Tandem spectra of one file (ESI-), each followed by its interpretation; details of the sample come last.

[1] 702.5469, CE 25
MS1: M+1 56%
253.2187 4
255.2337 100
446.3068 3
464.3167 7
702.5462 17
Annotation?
Ion C39H77NO7P-, likely [M-H]- of C39H78NO7P; structure open. Likely class: Glycerophospholipids. Confidence 0.99. Observed at 11.2 min.
Peak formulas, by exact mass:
253.2187: C16H29O2-
255.2337: C16H31O2-
464.3167: C23H47NO6P-
702.5462: C39H77NO7P- precursor

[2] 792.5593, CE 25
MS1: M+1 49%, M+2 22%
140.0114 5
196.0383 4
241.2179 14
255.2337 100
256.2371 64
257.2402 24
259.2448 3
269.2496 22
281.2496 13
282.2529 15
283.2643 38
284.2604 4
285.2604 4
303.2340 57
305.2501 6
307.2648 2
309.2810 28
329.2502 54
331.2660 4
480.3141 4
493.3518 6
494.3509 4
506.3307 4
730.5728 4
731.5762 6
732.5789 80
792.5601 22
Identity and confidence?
[M-H]- of PE 40:5, C45H80NO8P (rule-based lipid annotation). Observed at 11.1 min.
Peak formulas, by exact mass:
140.0114: C2H7NO4P-
241.2179: C15H29O2-
255.2337: C16H31O2-
269.2496: C17H33O2-
281.2496: C18H33O2-
283.2643: C18H35O2-
284.2604: C17H34NO2-
303.2340: C20H31O2-
305.2501: C20H33O2-
309.2810: C20H37O2-
329.2502: C22H33O2-
331.2660: C22H35O2-
792.5601: C45H79NO8P- precursor

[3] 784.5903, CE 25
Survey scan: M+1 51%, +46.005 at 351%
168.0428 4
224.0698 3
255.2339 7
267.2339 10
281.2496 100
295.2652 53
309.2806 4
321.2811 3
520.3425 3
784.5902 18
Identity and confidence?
Ion C44H83NO8P-, likely [M-H]- of C44H84NO8P; structure open. Likely class: Glycerophospholipids. Confidence 0.98. Observed at 11.3 min.
Peak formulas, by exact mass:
168.0428: C4H11NO4P-
255.2339: C16H31O2-
267.2339: C17H31O2-
281.2496: C18H33O2-
295.2652: C19H35O2-
784.5902: C44H83NO8P- precursor

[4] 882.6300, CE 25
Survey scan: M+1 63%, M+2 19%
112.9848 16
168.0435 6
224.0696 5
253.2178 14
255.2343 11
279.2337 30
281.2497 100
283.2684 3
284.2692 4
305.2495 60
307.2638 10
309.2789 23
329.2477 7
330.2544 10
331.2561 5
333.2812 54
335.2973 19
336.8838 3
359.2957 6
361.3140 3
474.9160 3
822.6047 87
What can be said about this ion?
Ion C49H89NO10P-, likely [M+HCOO]- of C48H88NO8P; structure open. Confidence 0.96. Observed at 11.1 min.
Peak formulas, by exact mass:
168.0435: C4H11NO4P-
224.0696: C7H15NO5P-
253.2178: C16H29O2-
255.2343: C16H31O2-
279.2337: C18H31O2-
281.2497: C18H33O2-
305.2495: C20H33O2-
333.2812: C22H37O2-
335.2973: C22H39O2-
359.2957: C24H39O2-
822.6047: C47H85NO8P-

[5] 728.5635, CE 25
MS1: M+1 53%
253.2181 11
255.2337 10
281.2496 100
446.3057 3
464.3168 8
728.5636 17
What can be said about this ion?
Ion formula C41H79NO7P-; adduct and structure open. Likely class: Glycerophospholipids. Confidence 1.00. Observed at 11.2 min.
Peak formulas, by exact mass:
253.2181: C16H29O2-
255.2337: C16H31O2-
281.2496: C18H33O2-
464.3168: C23H47NO6P-
728.5636: C41H79NO7P- precursor

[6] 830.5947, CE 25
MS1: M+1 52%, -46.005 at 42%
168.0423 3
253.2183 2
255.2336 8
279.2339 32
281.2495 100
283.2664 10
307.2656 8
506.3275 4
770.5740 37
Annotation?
Fragments are those of a phosphatidylcholine. Mass fits PC 18:1_18:1, C44H84NO8P, as [M+HCOO]-. Observed at 11.2 min.
Peak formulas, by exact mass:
255.2336: C16H31O2-
279.2339: C18H31O2-
281.2495: C18H33O2-
307.2656: C20H35O2-
770.5740: C43H81NO8P-

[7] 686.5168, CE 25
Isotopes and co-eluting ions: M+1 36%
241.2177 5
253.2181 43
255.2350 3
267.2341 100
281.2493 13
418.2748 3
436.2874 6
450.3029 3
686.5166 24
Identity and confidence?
Ion C38H73NO7P-, likely [M-H]- of C38H74NO7P; structure open. Likely class: Glycerophospholipids. Confidence 0.99. Observed at 11.1 min.
Peak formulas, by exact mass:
241.2177: C15H29O2-
253.2181: C16H29O2-
267.2341: C17H31O2-
281.2493: C18H33O2-
686.5166: C38H73NO7P- precursor

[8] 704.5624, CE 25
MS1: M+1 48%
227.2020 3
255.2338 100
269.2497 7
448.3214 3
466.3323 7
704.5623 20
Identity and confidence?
Ion formula C39H79NO7P-; adduct and structure open. Likely class: Glycerophospholipids. Confidence 0.98. Observed at 11.1 min.
Peak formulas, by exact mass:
255.2338: C16H31O2-
269.2497: C17H33O2-
466.3323: C23H49NO6P-
704.5623: C39H79NO7P- precursor

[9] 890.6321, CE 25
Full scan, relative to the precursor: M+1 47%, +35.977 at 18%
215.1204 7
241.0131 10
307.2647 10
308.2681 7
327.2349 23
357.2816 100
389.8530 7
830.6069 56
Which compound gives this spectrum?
[M+HCOO]- of PC O-42:7, C50H88NO7P. Confidence 0.94. Observed at 11.1 min.
Peak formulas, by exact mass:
241.0131: C6H10O8P-
307.2647: C20H35O2-
327.2349: C22H31O2-
357.2816: C24H37O2-

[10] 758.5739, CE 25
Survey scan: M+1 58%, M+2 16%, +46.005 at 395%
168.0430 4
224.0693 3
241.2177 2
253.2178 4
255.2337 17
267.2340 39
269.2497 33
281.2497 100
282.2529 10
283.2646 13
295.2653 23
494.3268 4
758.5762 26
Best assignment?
Ion formula C42H81NO8P-; adduct and structure open. Likely class: Glycerophospholipids. Confidence 1.00. Observed at 11.2 min.
Peak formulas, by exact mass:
168.0430: C4H11NO4P-
255.2337: C16H31O2-
267.2340: C17H31O2-
269.2497: C17H33O2-
281.2497: C18H33O2-
283.2646: C18H35O2-
295.2653: C19H35O2-
758.5762: C42H81NO8P- precursor

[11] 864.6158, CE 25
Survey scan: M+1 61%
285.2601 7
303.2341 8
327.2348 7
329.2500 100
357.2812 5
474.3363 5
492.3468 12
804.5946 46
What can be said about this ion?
Ion C49H87NO9P-, likely [M+HCOO]- of C48H86NO7P; structure open. Likely class: Glycerophospholipids. Confidence 0.97. Observed at 11.2 min.
Peak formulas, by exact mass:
285.2601: C21H33-
303.2341: C20H31O2-
327.2348: C22H31O2-
329.2500: C22H33O2-
357.2812: C24H37O2-
474.3363: C25H49NO5P-
492.3468: C25H51NO6P-
804.5946: C47H83NO7P-

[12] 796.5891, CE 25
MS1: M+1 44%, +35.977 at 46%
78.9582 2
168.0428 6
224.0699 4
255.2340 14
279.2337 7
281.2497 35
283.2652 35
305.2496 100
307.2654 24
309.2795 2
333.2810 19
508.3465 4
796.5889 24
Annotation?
Ion C45H83NO8P-, likely [M-H]- of C45H84NO8P; structure open. Confidence 0.94. Observed at 11.2 min.
Peak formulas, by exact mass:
168.0428: C4H11NO4P-
255.2340: C16H31O2-
279.2337: C18H31O2-
281.2497: C18H33O2-
283.2652: C18H35O2-
305.2496: C20H33O2-
307.2654: C20H35O2-
333.2810: C22H37O2-
796.5889: C45H83NO8P- precursor
Candidates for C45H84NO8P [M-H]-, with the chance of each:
CCCCCCCCC=CCC=CCC=CCCCC(=O)OC(COC(=O)CCCCCCCCCCCCCCCCC)COP(=O)(O)OCCN(C)C: 0.22
CCCCCCCCC=CCC=CCC=CCCCC(=O)OCC(COP(=O)(O)OCCN(C)C)OC(=O)CCCCCCCCCCCCCCCCC: 0.06
other: 0.72

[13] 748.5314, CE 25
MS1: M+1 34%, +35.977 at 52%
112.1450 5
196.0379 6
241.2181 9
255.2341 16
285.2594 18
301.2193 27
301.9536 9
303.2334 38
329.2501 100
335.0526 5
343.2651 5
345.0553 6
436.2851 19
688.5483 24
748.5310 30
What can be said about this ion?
Ion C43H75NO7P-, likely [M-H]- of C43H76NO7P; structure open. Likely class: Glycerophospholipids. Confidence 0.96. Observed at 11.1 min.
Peak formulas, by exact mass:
196.0379: C5H11NO5P-
241.2181: C15H29O2-
255.2341: C16H31O2-
285.2594: C21H33-
303.2334: C20H31O2-
329.2501: C22H33O2-
343.2651: C23H35O2-
436.2851: C21H43NO6P-
748.5310: C43H75NO7P- precursor

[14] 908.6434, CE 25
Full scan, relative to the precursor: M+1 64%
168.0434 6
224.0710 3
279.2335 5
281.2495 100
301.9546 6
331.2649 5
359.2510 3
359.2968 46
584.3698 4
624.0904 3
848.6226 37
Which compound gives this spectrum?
[M+HCOO]- of PC 18:1_24:4, C50H90NO8P (rule-based lipid annotation). Observed at 11.2 min.
Peak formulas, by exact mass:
168.0434: C4H11NO4P-
279.2335: C18H31O2-
281.2495: C18H33O2-
331.2649: C22H35O2-
359.2968: C24H39O2-
848.6226: C49H87NO8P-

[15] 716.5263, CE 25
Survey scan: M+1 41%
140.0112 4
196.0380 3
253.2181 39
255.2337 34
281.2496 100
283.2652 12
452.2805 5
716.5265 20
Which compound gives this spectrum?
PE 34:1, C39H76NO8P, [M-H]-; phosphatidylethanolamine by its class-specific fragments. Sum composition; the individual chains are not resolved. Observed at 11.2 min.
Peak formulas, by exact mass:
253.2181: C16H29O2-
255.2337: C16H31O2-
281.2496: C18H33O2-
283.2652: C18H35O2-
452.2805: C21H43NO7P-
716.5265: C39H75NO8P- precursor

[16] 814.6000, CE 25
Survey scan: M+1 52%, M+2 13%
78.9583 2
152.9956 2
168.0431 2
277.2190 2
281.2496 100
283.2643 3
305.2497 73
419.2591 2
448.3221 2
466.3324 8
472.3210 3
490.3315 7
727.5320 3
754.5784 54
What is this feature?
Ion C45H85NO9P-, likely [M+HCOO]- of C44H84NO7P; structure open. Likely class: Glycerophospholipids. Confidence 0.94. Observed at 11.1 min.
Peak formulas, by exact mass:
281.2496: C18H33O2-
305.2497: C20H33O2-
466.3324: C23H49NO6P-
490.3315: C25H49NO6P-
754.5784: C43H81NO7P-

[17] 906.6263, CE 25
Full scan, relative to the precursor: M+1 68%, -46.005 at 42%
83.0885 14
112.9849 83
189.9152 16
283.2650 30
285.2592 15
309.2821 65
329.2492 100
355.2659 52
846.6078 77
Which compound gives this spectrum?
PC 42:6, C50H88NO8P, [M+HCOO]-; phosphatidylcholine by its class-specific fragments. Observed at 11.1 min.
Peak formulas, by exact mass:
283.2650: C18H35O2-
285.2592: C21H33-
329.2492: C22H33O2-
355.2659: C24H35O2-

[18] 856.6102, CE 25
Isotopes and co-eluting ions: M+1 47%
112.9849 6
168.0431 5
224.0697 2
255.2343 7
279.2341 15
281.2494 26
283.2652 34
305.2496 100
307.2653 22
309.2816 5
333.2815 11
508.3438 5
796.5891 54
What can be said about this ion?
Fragments are those of a phosphatidylcholine. Mass fits PC 38:3, C46H86NO8P, as [M+HCOO]-. Only the total of carbons and double bonds is known. Observed at 11.3 min.
Peak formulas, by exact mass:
168.0431: C4H11NO4P-
255.2343: C16H31O2-
279.2341: C18H31O2-
281.2494: C18H33O2-
283.2652: C18H35O2-
305.2496: C20H33O2-
307.2653: C20H35O2-
309.2816: C20H37O2-
333.2815: C22H37O2-
508.3438: C25H51NO7P-
796.5891: C45H83NO8P-

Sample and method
Source: Homo sapiens
Acquired on: ABI Sciex 6600 TripleTOF
Strain: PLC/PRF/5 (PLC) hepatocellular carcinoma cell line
Material: Cultured cells
Genotype: circLARP2 knockout
Sample: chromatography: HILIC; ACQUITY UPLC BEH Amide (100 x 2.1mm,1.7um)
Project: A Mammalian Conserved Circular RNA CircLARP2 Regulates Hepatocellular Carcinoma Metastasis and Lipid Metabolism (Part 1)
